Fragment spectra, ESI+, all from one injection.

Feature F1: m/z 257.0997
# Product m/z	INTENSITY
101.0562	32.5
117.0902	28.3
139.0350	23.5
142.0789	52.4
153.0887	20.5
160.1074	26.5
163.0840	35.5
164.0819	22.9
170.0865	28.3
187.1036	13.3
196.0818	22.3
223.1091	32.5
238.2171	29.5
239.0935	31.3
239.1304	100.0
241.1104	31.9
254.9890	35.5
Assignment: Unknown. RT = 2.2 min

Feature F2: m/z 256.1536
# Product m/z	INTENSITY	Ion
105.0353	22.7	C7H5O+
117.0898	8.9	C6H13O2+
163.0322	4.3
163.0748	100.0	C10H11O2+ (C3H11NO2 lost)
164.0786	6.1
197.0131	4.7
212.1969	5.0
215.0198	4.4
239.0856	7.4
239.1274	31.5	C13H19O4+ (NH3 lost)
240.1321	7.8
240.2001	6.2
Assignment: Likely formula C13H18O4 ([M+NH4]+, ion C13H22NO4+). Class: Benzene and substituted derivatives. (p = 0.95). RT = 4.1 min

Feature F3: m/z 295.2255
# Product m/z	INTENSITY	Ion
95.0853	5.8	C7H11+
99.0819	6.4	C6H11O+
111.0804	6.7	C7H11O+
147.1176	5.2	C11H15+
149.1312	8.5	C11H17+
161.1317	5.7	C12H17+
163.1125	4.9	C11H15O+
165.1272	4.6	C11H17O+
177.1269	5.9	C12H17O+
179.1419	6.4	C12H19O+
189.1105	15.1
195.1376	10.0	C12H19O2+
241.1969	5.3	C18H25+ (3 H2O lost)
259.2044	8.7	C18H27O+ (2 H2O lost)
277.2145	100.0	C18H29O2+ (H2O lost)
278.2194	14.3
279.2284	13.0
295.2257	83.3	precursor
Assignment: Ion formula C18H31O3+; adduct and structure open. (p = 1.00). RT = 5.3 min

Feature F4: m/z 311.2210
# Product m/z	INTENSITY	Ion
99.0813	6.5	C6H11O+
125.0961	6.0	C8H13O+
139.1119	5.8	C9H15O+
149.0606	6.6	C9H9O2+
189.1094	5.0
195.1397	5.1	C12H19O2+
275.1993	14.2	C18H27O2+ (2 H2O lost)
293.2106	100.0	C18H29O3+ (H2O lost)
294.2139	17.3
311.2204	15.9	precursor
Assignment: Likely formula C18H30O4 ([M+H]+, ion C18H31O4+). (p = 0.89). RT = 5.4 min

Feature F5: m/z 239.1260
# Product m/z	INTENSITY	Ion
105.0329	27.5	C7H5O+
117.0910	9.1	C6H13O2+
163.0761	100.0	C10H11O2+ (C3H8O2 lost)
164.0806	8.7
239.1270	6.8	precursor
Assignment: Likely formula C13H18O4 ([M+H]+, ion C13H19O4+). (p = 0.98). RT = 4.6 min.
Ranked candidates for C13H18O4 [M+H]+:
1-(2-hydroxypropoxy)propan-2-yl benzoate, CC(O)COCC(C)OC(=O)c1ccccc1, p=30%
3-(3-hydroxypropoxy)propyl benzoate, O=C(OCCCOCCCO)c1ccccc1, p=12%
2-(2-hydroxypropoxy)propyl benzoate, CC(O)COC(C)COC(=O)c1ccccc1, p=6%
1-(1-hydroxypropan-2-yloxy)propan-2-yl benzoate, CC(CO)OCC(C)OC(=O)c1ccccc1, p=6%
2-(1-hydroxypropan-2-yloxy)propyl benzoate, CC(CO)OC(C)COC(=O)c1ccccc1, p=3%
not listed, p=43%

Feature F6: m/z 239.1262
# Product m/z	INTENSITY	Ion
105.0326	17.4	C7H5O+
117.0902	13.0	C6H13O2+
163.0739	100.0	C10H11O2+ (C3H8O2 lost)
164.0817	12.6
Assignment: Likely formula C13H18O4 ([M+H]+, ion C13H19O4+). (p = 0.96). RT = 4.6 min.
Ranked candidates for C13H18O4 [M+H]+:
1-(2-hydroxypropoxy)propan-2-yl benzoate, CC(O)COCC(C)OC(=O)c1ccccc1, p=30%
3-(3-hydroxypropoxy)propyl benzoate, O=C(OCCCOCCCO)c1ccccc1, p=12%
2-(2-hydroxypropoxy)propyl benzoate, CC(O)COC(C)COC(=O)c1ccccc1, p=6%
1-(1-hydroxypropan-2-yloxy)propan-2-yl benzoate, CC(CO)OCC(C)OC(=O)c1ccccc1, p=6%
2-(1-hydroxypropan-2-yloxy)propyl benzoate, CC(CO)OC(C)COC(=O)c1ccccc1, p=3%
not listed, p=43%

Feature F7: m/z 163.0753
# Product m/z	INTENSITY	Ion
105.0340	24.7	C7H5O+ (C3H6O lost)
120.0618	8.0
130.0573	20.8
131.0484	9.6	C9H7O+ (CH4O lost)
147.0855	3.2
163.0768	100.0	precursor
Assignment: Ion formula C10H11O2+; adduct and structure open. Possibly formed in the source. (p = 1.00). RT = 2.8 min

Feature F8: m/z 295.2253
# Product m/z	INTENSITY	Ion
97.0668	9.1
99.0795	12.3	C6H11O+
107.0869	17.3	C8H11+
135.1128	7.9
149.1314	11.2	C11H17+
150.1037	10.8
177.1328	12.7
179.1429	12.0	C12H19O+
181.1212	9.3	C11H17O2+
189.1101	12.8
249.2222	9.3	C17H29O+ (CH2O2 lost)
259.2037	8.3	C18H27O+ (2 H2O lost)
275.1991	10.1
277.2149	100.0	C18H29O2+ (H2O lost)
278.2182	22.7
279.2384	17.7
293.2092	18.2
295.2250	50.1	precursor
Assignment: Ion formula C18H31O3+; adduct and structure open. (p = 1.00). RT = 5.2 min

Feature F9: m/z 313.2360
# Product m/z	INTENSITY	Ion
105.0354	10.0
113.0977	8.8	C7H13O+
121.1016	10.7	C9H13+
147.1147	8.5
149.0600	100.0	C9H9O2+
151.1154	10.4
163.1122	8.4	C11H15O+
165.1256	42.3
173.1168	12.7	C9H17O3+
175.1149	5.9
183.1025	6.1	C10H15O3+
183.1356	31.4
185.1197	13.5
189.1075	6.9
259.2033	6.7	C18H27O+ (3 H2O lost)
277.2155	55.1	C18H29O2+ (2 H2O lost)
278.2139	12.4
295.2266	21.3	C18H31O3+ (H2O lost)
Assignment: Ion formula C18H33O4+; adduct and structure open. (p = 0.99). RT = 5.1 min

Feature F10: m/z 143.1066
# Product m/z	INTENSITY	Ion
97.1023	31.0	C7H13+ (CH2O2 lost)
107.0863	4.9	C8H11+ (2 H2O lost)
125.0603	6.6
125.0965	100.0	C8H13O+ (H2O lost)
126.1004	9.1
143.1082	68.7	precursor
Assignment: Likely formula C8H14O2 ([M+H]+, ion C8H15O2+). (p = 0.98). RT = 2.7 min.
Ranked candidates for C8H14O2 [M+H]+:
CCCC1CCCC(=O)O1, p=29%
gamma-Octanolactone, CCCCC1CCC(=O)O1, p=12%
not listed, p=59%

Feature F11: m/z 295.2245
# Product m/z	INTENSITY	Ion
91.0550	9.4	C7H7+
95.0808	7.0
97.0647	6.9	C6H9O+
107.0901	9.2
151.1115	27.8	C10H15O+
161.1342	11.8	C12H17+
164.1164	8.1
179.1445	8.5	C12H19O+
185.1336	8.0
189.1100	22.8
195.1317	7.2
241.1838	8.5
259.2065	20.3	C18H27O+ (2 H2O lost)
277.2150	100.0	C18H29O2+ (H2O lost)
278.2213	16.1
279.2259	15.3
293.2107	13.8
295.2248	57.6	precursor
Assignment: Ion formula C18H31O3+; adduct and structure open. (p = 0.99). RT = 5.0 min

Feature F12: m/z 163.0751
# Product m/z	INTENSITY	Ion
105.0044	5.6
105.0331	63.5	C7H5O+ (C3H6O lost)
163.0754	100.0	precursor
Assignment: Ion formula C10H11O2+; adduct and structure open. (p = 1.00). RT = 2.4 min.
Ranked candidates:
Benzoylacetone, CC(=O)CC(=O)c1ccccc1 as [M+H]+, p=16%
Allyl benzoate, C=CCOC(=O)c1ccccc1 as [M+H]+, p=16%
3-hydroxypropyl benzoate, O=C(OCCCO)c1ccccc1 as [M+H-H2O]+, p=5%
not listed, p=63%

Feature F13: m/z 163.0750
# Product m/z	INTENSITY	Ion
105.0347	39.6	C7H5O+ (C3H6O lost)
107.0342	6.3
107.0656	4.5
146.0725	7.7
163.0751	100.0	precursor
Assignment: Ion formula C10H11O2+; adduct and structure open. Possibly formed in the source. (p = 0.95). RT = 4.6 min

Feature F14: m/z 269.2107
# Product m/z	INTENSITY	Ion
91.0492	4.8
95.0855	14.1	C7H11+
113.0880	9.2
121.0999	6.2	C9H13+
141.0893	12.3
141.1262	23.6	C9H17O+
155.0752	14.4
155.1070	100.0	C9H15O2+
156.1053	8.7
173.1331	5.5	C13H17+ (C3H12O3 lost)
181.1121	6.6
207.2030	4.7
223.2039	47.3	C15H27O+ (CH2O2 lost)
224.2071	9.1
251.1995	68.9	C16H27O2+ (H2O lost)
252.1748	6.2
252.1925	7.0
269.2137	27.5	precursor
Assignment: Ion formula C16H29O3+; adduct and structure open. (p = 0.95). RT = 5.7 min

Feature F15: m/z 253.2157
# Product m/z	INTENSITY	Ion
95.0853	24.9	C7H11+
97.0987	34.1
109.1055	15.5
111.1211	15.6
115.0759	10.6	C6H11O2+
123.1193	9.5
135.1212	8.9
137.1279	11.7
139.1043	10.3
139.1203	10.8
149.1258	20.3
175.1482	9.4	C13H19+ (C3H10O2 lost)
179.1438	12.3	C12H19O+ (C4H10O lost)
193.1558	9.0
217.1186	13.9
217.1959	39.9	C16H25+ (2 H2O lost)
235.2054	100.0	C16H27O+ (H2O lost)
236.2116	10.9
Assignment: Ion formula C16H29O2+; adduct and structure open. (p = 0.97). RT = 5.5 min

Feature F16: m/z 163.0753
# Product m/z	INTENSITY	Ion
95.0848	3.6
105.0348	23.6	C7H5O+ (C3H6O lost)
117.0700	4.1	C9H9+ (CH2O2 lost)
118.9544	5.1
119.0467	3.5
163.0753	100.0	precursor
Assignment: Ion formula C10H11O2+; adduct and structure open. Possibly formed in the source. (p = 0.97). RT = 5.7 min

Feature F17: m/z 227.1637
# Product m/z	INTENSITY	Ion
97.1027	10.2	C7H13+
99.0430	6.4	C5H7O2+
109.1022	10.9	C8H13+
123.0816	15.9	C8H11O+
125.0955	8.3	C8H13O+
127.1121	38.9	C8H15O+
128.1174	4.2
133.1030	5.8	C10H13+ (C3H10O3 lost)
149.1340	9.4	C11H17+ (C2H6O3 lost)
151.1132	6.2	C10H15O+ (C3H8O2 lost)
169.1248	5.6
173.1353	11.6
189.1162	8.1
191.1441	20.7	C13H19O+ (2 H2O lost)
209.1531	88.1	C13H21O2+ (H2O lost)
210.1529	14.2
211.0994	5.4
227.1616	100.0
Assignment: Ion formula C13H23O3+; adduct and structure open. (p = 1.00). RT = 3.0 min

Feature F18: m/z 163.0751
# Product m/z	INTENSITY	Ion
105.0350	68.2	C7H5O+ (C3H6O lost)
121.1046	12.2
163.0774	100.0
Assignment: Ion formula C10H11O2+; adduct and structure open. Possibly formed in the source. (p = 1.00). RT = 5.7 min

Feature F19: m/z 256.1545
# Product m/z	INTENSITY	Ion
105.0346	15.4	C7H5O+
117.0895	21.5	C6H13O2+
163.0747	100.0	C10H11O2+ (C3H11NO2 lost)
164.0786	13.5
170.1180	5.4	C9H16NO2+ (C4H6O2 lost)
212.2019	5.1
239.1277	58.4	C13H19O4+ (NH3 lost)
240.1333	11.6
240.1948	65.2
Assignment: Likely formula C13H18O4 ([M+NH4]+, ion C13H22NO4+). (p = 0.95). RT = 4.1 min

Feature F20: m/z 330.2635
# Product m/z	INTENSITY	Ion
105.0363	5.2
144.1425	15.7
149.0602	20.1	C9H9O2+
166.1073	6.5	C6H16NO4+
166.1268	8.3
167.1144	5.1
182.1235	4.1
182.1534	4.6	C11H20NO+
184.1336	66.5	C10H18NO2+
200.1656	6.9	C11H22NO2+
202.0872	4.1
202.1426	37.7	C10H20NO3+
203.1410	6.9
293.2158	4.7
295.2258	35.7	C18H31O3+ (H2O + NH3 lost)
296.2162	4.4
312.2523	8.0	C18H34NO3+ (H2O lost)
330.2627	100.0	precursor
Assignment: Ion formula C18H36NO4+; adduct and structure open. (p = 0.96). RT = 3.9 min

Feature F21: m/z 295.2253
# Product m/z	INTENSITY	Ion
99.0795	8.1	C6H11O+
109.1003	12.0	C8H13+
121.0977	7.6
125.0972	11.2	C8H13O+
135.1187	10.1	C10H15+
149.1257	8.6
151.1124	17.6	C10H15O+
163.1071	18.0
179.1418	13.3	C12H19O+
189.1142	23.9
233.2292	10.6
259.2000	14.7
261.2209	15.7
277.2173	100.0	C18H29O2+ (H2O lost)
278.2155	20.9
279.2198	14.2
293.2169	11.0
295.2242	44.2	precursor
Assignment: Ion formula C18H31O3+; adduct and structure open. (p = 0.99). RT = 5.0 min

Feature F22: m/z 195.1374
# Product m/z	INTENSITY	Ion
81.0708	9.0	C6H9+
91.0575	3.2
93.0719	8.7
95.0841	8.7	C7H11+
107.0869	10.6	C8H11+ (C4H8O2 lost)
111.0812	4.4	C7H11O+ (C5H8O lost)
117.0694	4.2	C9H9+ (C3H10O2 lost)
123.1162	3.2	C9H15+ (C3H4O2 lost)
131.0919	5.0
133.1003	6.2	C10H13+ (C2H6O2 lost)
135.1177	8.2	C10H15+ (C2H4O2 lost)
149.1324	12.7	C11H17+ (CH2O2 lost)
150.1344	3.0
159.1162	9.5	C12H15+ (2 H2O lost)
177.1099	4.2
177.1286	5.0	C12H17O+ (H2O lost)
179.0129	2.5
195.1374	100.0	precursor
Assignment: Ion formula C12H19O2+; adduct and structure open. (p = 1.00). RT = 4.1 min

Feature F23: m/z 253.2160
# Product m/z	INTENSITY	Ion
95.0853	16.2	C7H11+
97.0994	11.3
111.1169	23.4	C8H15+
123.1163	8.3	C9H15+
125.0929	9.9
125.1325	9.7	C9H17+
133.1036	10.6
135.1151	8.6
151.1477	8.0	C11H19+
155.1080	8.0	C9H15O2+ (C7H14 lost)
161.1336	12.6
165.1245	8.4
179.1401	12.4
193.1599	8.2	C13H21O+ (C3H8O lost)
217.1942	58.2	C16H25+ (2 H2O lost)
235.2056	100.0	C16H27O+ (H2O lost)
236.2106	14.4
253.2162	43.3	precursor
Assignment: Ion formula C16H29O2+; adduct and structure open. (p = 0.99). RT = 5.5 min

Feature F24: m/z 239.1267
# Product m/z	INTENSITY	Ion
105.0338	26.3	C7H5O+
117.0702	5.2	C9H9+
117.0891	9.5
163.0744	100.0	C10H11O2+ (C3H8O2 lost)
164.0774	9.3
165.1400	4.5
179.1103	4.3
Assignment: Likely formula C13H18O4 ([M+H]+, ion C13H19O4+). (p = 0.97). RT = 5.3 min.
Ranked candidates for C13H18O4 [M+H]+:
1-(2-hydroxypropoxy)propan-2-yl benzoate, CC(O)COCC(C)OC(=O)c1ccccc1, p=30%
3-(3-hydroxypropoxy)propyl benzoate, O=C(OCCCOCCCO)c1ccccc1, p=12%
2-(2-hydroxypropoxy)propyl benzoate, CC(O)COC(C)COC(=O)c1ccccc1, p=6%
1-(1-hydroxypropan-2-yloxy)propan-2-yl benzoate, CC(CO)OCC(C)OC(=O)c1ccccc1, p=6%
2-(1-hydroxypropan-2-yloxy)propyl benzoate, CC(CO)OC(C)COC(=O)c1ccccc1, p=3%
not listed, p=43%

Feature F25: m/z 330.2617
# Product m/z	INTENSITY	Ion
93.0700	14.5	C7H9+
95.0866	11.6	C7H11+
97.0683	12.9
105.0710	11.5	C8H9+
109.1024	15.0	C8H13+
139.1139	16.9
149.0574	15.7
155.1087	15.0
173.1186	31.3	C9H17O3+
189.1141	18.0	C9H17O4+
195.1360	35.4
211.1318	17.5
247.0771	17.0
277.2144	80.8	C18H29O2+ (2 H2O + NH3 lost)
278.2195	17.7
291.1924	15.5
295.2257	100.0	C18H31O3+ (H2O + NH3 lost)
296.2289	20.6
Assignment: Ion formula C18H36NO4+; adduct and structure open. (p = 0.92). RT = 5.2 min

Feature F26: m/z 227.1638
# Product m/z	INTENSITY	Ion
85.0657	6.6	C5H9O+
109.1029	40.8	C8H13+
125.1031	6.9
127.1113	66.5	C8H15O+
149.0664	6.6
149.1310	10.5	C11H17+ (C2H6O3 lost)
151.0760	6.9
151.1143	13.9
163.1445	7.1
167.1436	10.2	C11H19O+ (C2H4O2 lost)
169.0978	6.8
169.1263	8.3
174.1336	10.4
191.1389	30.1
192.1396	7.9
209.1558	95.8	C13H21O2+ (H2O lost)
210.1611	24.1
227.1642	100.0	precursor
Assignment: Likely formula C13H22O3 ([M+H]+, ion C13H23O3+). (p = 0.91). RT = 2.9 min

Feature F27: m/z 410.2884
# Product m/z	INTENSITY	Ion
84.0453	6.1	C4H6NO+
102.0569	22.3
109.1004	7.9	C8H13+
113.0946	4.6	C7H13O+
130.0484	27.3	C5H8NO3+
137.1330	5.9	C10H17+
148.0596	91.5	C5H10NO4+
245.2261	16.5	C18H29+
261.2206	4.7	C18H29O+
263.1773	5.1	C20H23+
263.2273	17.3
264.2442	6.0
364.2769	5.1
378.2102	4.4
392.2780	20.7	C23H38NO4+ (H2O lost)
394.2784	4.3
408.3013	15.6
410.2874	100.0	precursor
Assignment: Likely formula C23H39NO5 ([M+H]+, ion C23H40NO5+). (p = 0.84). RT = 5.3 min

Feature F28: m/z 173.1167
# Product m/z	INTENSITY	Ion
102.0984	17.3
108.9123	19.3
109.1020	85.4	C8H13+ (CH2O2 + H2O lost)
116.0654	15.3
131.9833	7.8
137.1017	22.0
146.9914	25.1
155.0864	31.5
155.1067	67.8	C9H15O2+ (H2O lost)
173.1156	100.0	precursor
Assignment: Likely formula C9H16O3 ([M+H]+, ion C9H17O3+). (p = 0.95). RT = 4.2 min.
Ranked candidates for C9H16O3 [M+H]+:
Hexacyclonate, O=C(O)CC1(CO)CCCCC1, p=18%
not listed, p=82%

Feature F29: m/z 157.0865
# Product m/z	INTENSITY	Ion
82.0196	4.7
83.0871	36.0	C6H11+ (C2H2O3 lost)
97.0714	4.5
99.0429	7.6	C5H7O2+ (C3H6O lost)
101.0608	4.4	C5H9O2+ (C3H4O lost)
106.9528	4.0
111.0818	100.0	C7H11O+ (CH2O2 lost)
112.0633	4.7
112.0876	13.2
121.0640	4.9	C8H9O+ (2 H2O lost)
129.0906	18.5	C7H13O2+ (CO lost)
139.0761	12.3	C8H11O2+ (H2O lost)
157.0853	30.4	precursor
Assignment: Ion formula C8H13O3+; adduct and structure open. (p = 1.00). RT = 2.6 min

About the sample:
Organism or sample type: Homo sapiens
MS platform: maXis
Study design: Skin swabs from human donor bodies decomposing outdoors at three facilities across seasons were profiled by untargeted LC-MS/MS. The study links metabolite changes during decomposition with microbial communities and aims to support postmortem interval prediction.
Run details: clinical group: deceased; method: reverse phase C18, positive ESI, maXis II; material: skin swab; treatment: decomposition of donor body outdoors; extract: 80% methanol
Title: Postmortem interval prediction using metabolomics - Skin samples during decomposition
